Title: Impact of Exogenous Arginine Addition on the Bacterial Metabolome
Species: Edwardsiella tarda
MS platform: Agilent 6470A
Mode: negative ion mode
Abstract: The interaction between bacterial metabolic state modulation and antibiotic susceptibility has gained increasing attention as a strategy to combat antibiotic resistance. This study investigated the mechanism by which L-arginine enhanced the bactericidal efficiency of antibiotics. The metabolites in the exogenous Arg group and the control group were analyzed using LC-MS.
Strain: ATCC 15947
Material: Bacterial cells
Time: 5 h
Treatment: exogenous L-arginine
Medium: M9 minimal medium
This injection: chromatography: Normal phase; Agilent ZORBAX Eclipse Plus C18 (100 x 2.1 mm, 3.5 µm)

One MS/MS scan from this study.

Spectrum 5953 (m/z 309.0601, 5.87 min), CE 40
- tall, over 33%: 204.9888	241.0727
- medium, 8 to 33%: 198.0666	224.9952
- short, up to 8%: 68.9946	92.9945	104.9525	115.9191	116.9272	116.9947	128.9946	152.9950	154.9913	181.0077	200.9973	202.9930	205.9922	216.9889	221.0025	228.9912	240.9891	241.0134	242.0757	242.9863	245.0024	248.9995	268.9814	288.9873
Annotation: Likely formula C12H10N4O2 ([M-H+HCOONa]-, ion C13H10N4NaO4-). This ion alone may not settle the call.
Fragment ions: 241.0727: C12H9N4O2- (loss of CHNaO2); 198.0666: C11H8N3O-
